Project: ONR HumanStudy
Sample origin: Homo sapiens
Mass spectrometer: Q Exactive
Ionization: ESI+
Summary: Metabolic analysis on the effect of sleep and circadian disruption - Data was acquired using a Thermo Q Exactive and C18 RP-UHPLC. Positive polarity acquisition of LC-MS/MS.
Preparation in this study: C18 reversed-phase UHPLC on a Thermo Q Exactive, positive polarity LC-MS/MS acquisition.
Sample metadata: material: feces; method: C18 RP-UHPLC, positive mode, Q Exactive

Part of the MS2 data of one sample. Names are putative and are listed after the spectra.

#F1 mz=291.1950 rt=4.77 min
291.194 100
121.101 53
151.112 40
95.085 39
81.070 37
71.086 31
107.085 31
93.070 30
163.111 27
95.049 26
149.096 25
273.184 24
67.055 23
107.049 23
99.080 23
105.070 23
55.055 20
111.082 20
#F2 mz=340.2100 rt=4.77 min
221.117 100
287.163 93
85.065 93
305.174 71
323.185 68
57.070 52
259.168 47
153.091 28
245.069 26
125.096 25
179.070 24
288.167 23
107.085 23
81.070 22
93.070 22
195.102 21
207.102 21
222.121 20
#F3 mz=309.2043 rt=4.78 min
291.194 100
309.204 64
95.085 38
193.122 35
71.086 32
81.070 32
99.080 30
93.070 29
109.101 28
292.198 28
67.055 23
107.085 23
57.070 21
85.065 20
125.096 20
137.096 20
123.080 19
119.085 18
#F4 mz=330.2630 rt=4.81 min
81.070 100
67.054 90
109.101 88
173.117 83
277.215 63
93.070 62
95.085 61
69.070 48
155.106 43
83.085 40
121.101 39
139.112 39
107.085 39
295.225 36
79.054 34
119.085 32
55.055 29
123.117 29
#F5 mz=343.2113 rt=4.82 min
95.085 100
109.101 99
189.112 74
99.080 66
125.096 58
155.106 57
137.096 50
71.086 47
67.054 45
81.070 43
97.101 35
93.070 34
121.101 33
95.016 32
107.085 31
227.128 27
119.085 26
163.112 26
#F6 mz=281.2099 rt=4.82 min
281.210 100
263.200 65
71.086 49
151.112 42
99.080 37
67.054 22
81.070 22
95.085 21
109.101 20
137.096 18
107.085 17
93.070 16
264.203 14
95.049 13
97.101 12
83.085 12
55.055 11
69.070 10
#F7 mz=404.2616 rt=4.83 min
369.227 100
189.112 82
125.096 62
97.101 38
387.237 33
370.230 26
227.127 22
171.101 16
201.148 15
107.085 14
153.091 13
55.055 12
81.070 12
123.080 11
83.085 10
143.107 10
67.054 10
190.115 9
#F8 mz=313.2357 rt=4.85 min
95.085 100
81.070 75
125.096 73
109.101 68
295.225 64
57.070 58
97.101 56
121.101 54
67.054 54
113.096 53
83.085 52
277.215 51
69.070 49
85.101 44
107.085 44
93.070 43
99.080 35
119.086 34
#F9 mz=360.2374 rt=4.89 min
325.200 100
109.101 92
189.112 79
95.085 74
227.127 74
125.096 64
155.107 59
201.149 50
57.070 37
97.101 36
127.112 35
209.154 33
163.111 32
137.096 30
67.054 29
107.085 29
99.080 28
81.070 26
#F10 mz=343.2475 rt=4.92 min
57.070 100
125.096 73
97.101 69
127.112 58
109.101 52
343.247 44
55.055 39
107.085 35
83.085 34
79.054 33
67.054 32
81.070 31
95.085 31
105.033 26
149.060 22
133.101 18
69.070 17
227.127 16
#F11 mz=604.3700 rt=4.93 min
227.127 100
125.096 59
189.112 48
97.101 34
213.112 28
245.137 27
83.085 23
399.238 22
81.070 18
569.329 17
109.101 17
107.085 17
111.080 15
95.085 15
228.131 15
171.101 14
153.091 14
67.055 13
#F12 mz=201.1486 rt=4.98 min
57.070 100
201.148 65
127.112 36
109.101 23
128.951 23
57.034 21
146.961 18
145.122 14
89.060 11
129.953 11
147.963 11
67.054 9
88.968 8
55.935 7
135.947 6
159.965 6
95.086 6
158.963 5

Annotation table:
F1 (291.1950): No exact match. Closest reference: FA 18:4 ([M+H]+ 277.2162), shifted by +13.9793 (+O -H2). That gives C18H26O3 ([M+H]+). Likely change: CH2 oxidized to a carbonyl. The link is tentative. Co-elutes with F3, which gives this ion as a fragment: possibly formed in the source.
Annotated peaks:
- 291.194 = C18H27O3+ (precursor)
- 273.184 = C18H25O2+ loss of H2O
- 163.111 = C11H15O+
- 151.112 = C10H15O+
- 149.096 = C10H13O+
- 111.082 = C7H11O+
- 107.085 = C8H11+
- 107.049 = C7H7O+
- 105.070 = C8H9+
- 99.080 = C6H11O+
- 95.085 = C7H11+
- 95.049 = C6H7O+
- 93.070 = C7H9+
- 81.070 = C6H9+
- 71.086 = C5H11+
- 67.055 = C5H7+
- 55.055 = C4H7+
F2 (340.2100): Likely formula C18H26O5 ([M+NH4]+, ion C18H30NO5+).
Annotated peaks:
- 323.185 = C18H27O5+ loss of NH3
- 305.174 = C18H25O4+ loss of H2O + NH3
- 287.163 = C18H23O3+ loss of 2 H2O + NH3
- 259.168 = C17H23O2+ loss of CH7NO3
- 221.117 = C13H17O3+
- 207.102 = C12H15O3+
- 195.102 = C11H15O3+
- 179.070 = C10H11O3+
- 153.091 = C9H13O2+
- 107.085 = C8H11+
- 93.070 = C7H9+
- 85.065 = C5H9O+
- 81.070 = C6H9+
- 57.070 = C4H9+
F3 (309.2043): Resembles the [M+H]+ spectrum of FA 18:3;O (m/z 295.2268); the precursor differs by +O -H2. Ion C18H29O4+, neutral C18H28O4. The scaffold is a hypothesis.
Annotated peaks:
- 309.204 = C18H29O4+ (precursor)
- 291.194 = C18H27O3+ loss of H2O
- 193.122 = C12H17O2+
- 137.096 = C9H13O+
- 119.085 = C9H11+
- 109.101 = C8H13+
- 107.085 = C8H11+
- 99.080 = C6H11O+
- 95.085 = C7H11+
- 93.070 = C7H9+
- 85.065 = C5H9O+
- 81.070 = C6H9+
- 71.086 = C5H11+
- 67.055 = C5H7+
- 57.070 = C4H9+
F4 (330.2630): Likely formula C18H32O4 ([M+NH4]+, ion C18H36NO4+).
Annotated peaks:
- 295.225 = C18H31O3+ loss of H2O + NH3
- 277.215 = C18H29O2+ loss of 2 H2O + NH3
- 173.117 = C9H17O3+
- 155.106 = C9H15O2+
- 139.112 = C9H15O+
- 123.117 = C9H15+
- 119.085 = C9H11+
- 109.101 = C8H13+
- 107.085 = C8H11+
- 95.085 = C7H11+
- 93.070 = C7H9+
- 83.085 = C6H11+
- 81.070 = C6H9+
- 79.054 = C6H7+
- 69.070 = C5H9+
- 67.054 = C5H7+
- 55.055 = C4H7+
F5 (343.2113): Composition C18H31O6+; not identified further.
Annotated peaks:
- 227.128 = C12H19O4+
- 189.112 = C9H17O4+
- 163.112 = C11H15O+
- 155.106 = C9H15O2+
- 137.096 = C9H13O+
- 119.085 = C9H11+
- 109.101 = C8H13+
- 107.085 = C8H11+
- 99.080 = C6H11O+
- 97.101 = C7H13+
- 95.085 = C7H11+
- 93.070 = C7H9+
- 81.070 = C6H9+
- 71.086 = C5H11+
- 67.054 = C5H7+
F6 (281.2099): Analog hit: FA 18:3;O2 | [M+H-H2O]+ | delta -12.0000 | -C. Ion formula C17H29O3+. The scaffold is a hypothesis.
Annotated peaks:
- 281.210 = C17H29O3+ (precursor)
- 263.200 = C17H27O2+ loss of H2O
- 151.112 = C10H15O+
- 137.096 = C9H13O+
- 109.101 = C8H13+
- 107.085 = C8H11+
- 99.080 = C6H11O+
- 97.101 = C7H13+
- 95.085 = C7H11+
- 95.049 = C6H7O+
- 93.070 = C7H9+
- 83.085 = C6H11+
- 81.070 = C6H9+
- 71.086 = C5H11+
- 69.070 = C5H9+
- 67.054 = C5H7+
- 55.055 = C4H7+
F7 (404.2616): Likely formula C20H34O7 ([M+NH4]+, ion C20H38NO7+).
Annotated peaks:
- 387.237 = C20H35O7+ loss of NH3
- 369.227 = C20H33O6+ loss of H2O + NH3
- 227.127 = C12H19O4+
- 201.148 = C11H21O3+
- 189.112 = C9H17O4+
- 171.101 = C9H15O3+
- 153.091 = C9H13O2+
- 143.107 = C8H15O2+
- 107.085 = C8H11+
- 97.101 = C7H13+
- 83.085 = C6H11+
- 81.070 = C6H9+
- 67.054 = C5H7+
- 55.055 = C4H7+
F8 (313.2357): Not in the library, but it fragments like FA 16:1 offset by +58.0055 = +C2H2O2. That gives C18H32O4 ([M+H]+). The scaffold is a hypothesis.
Annotated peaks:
- 295.225 = C18H31O3+ loss of H2O
- 277.215 = C18H29O2+ loss of 2 H2O
- 113.096 = C7H13O+
- 109.101 = C8H13+
- 107.085 = C8H11+
- 99.080 = C6H11O+
- 97.101 = C7H13+
- 95.085 = C7H11+
- 93.070 = C7H9+
- 85.101 = C6H13+
- 83.085 = C6H11+
- 81.070 = C6H9+
- 69.070 = C5H9+
- 67.054 = C5H7+
- 57.070 = C4H9+
F9 (360.2374): Likely formula C18H30O6 ([M+NH4]+, ion C18H34NO6+).
Annotated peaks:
- 325.200 = C18H29O5+ loss of H2O + NH3
- 227.127 = C12H19O4+
- 209.154 = C13H21O2+
- 201.149 = C11H21O3+
- 189.112 = C9H17O4+
- 163.111 = C11H15O+
- 155.107 = C9H15O2+
- 137.096 = C9H13O+
- 127.112 = C8H15O+
- 109.101 = C8H13+
- 107.085 = C8H11+
- 99.080 = C6H11O+
- 97.101 = C7H13+
- 95.085 = C7H11+
- 81.070 = C6H9+
- 67.054 = C5H7+
- 57.070 = C4H9+
F10 (343.2475): Composition C19H35O5+; not identified further.
Annotated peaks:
- 343.247 = C19H35O5+ (precursor)
- 227.127 = C12H19O4+
- 149.060 = C9H9O2+
- 133.101 = C10H13+
- 127.112 = C8H15O+
- 109.101 = C8H13+
- 107.085 = C8H11+
- 105.033 = C7H5O+
- 97.101 = C7H13+
- 95.085 = C7H11+
- 83.085 = C6H11+
- 81.070 = C6H9+
- 79.054 = C6H7+
- 69.070 = C5H9+
- 67.054 = C5H7+
- 57.070 = C4H9+
- 55.055 = C4H7+
F11 (604.3700): Likely formula C30H50O11 ([M+NH4]+, ion C30H54NO11+). Likely class: Glycerolipids.
Annotated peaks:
- 569.329 = C30H49O10+ loss of H2O + NH3
- 399.238 = C21H35O7+
- 245.137 = C12H21O5+
- 227.127 = C12H19O4+
- 213.112 = C11H17O4+
- 189.112 = C9H17O4+
- 171.101 = C9H15O3+
- 153.091 = C9H13O2+
- 111.080 = C7H11O+
- 109.101 = C8H13+
- 107.085 = C8H11+
- 97.101 = C7H13+
- 95.085 = C7H11+
- 83.085 = C6H11+
- 81.070 = C6H9+
- 67.055 = C5H7+
F12 (201.1486): Composition C11H21O3+; not identified further.
Annotated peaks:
- 201.148 = C11H21O3+ (precursor)
- 145.122 = C8H17O2+ loss of C3H4O
- 127.112 = C8H15O+ loss of C3H6O2
- 109.101 = C8H13+ loss of C3H8O3
- 95.086 = C7H11+
- 67.054 = C5H7+
- 57.070 = C4H9+
- 57.034 = C3H5O+
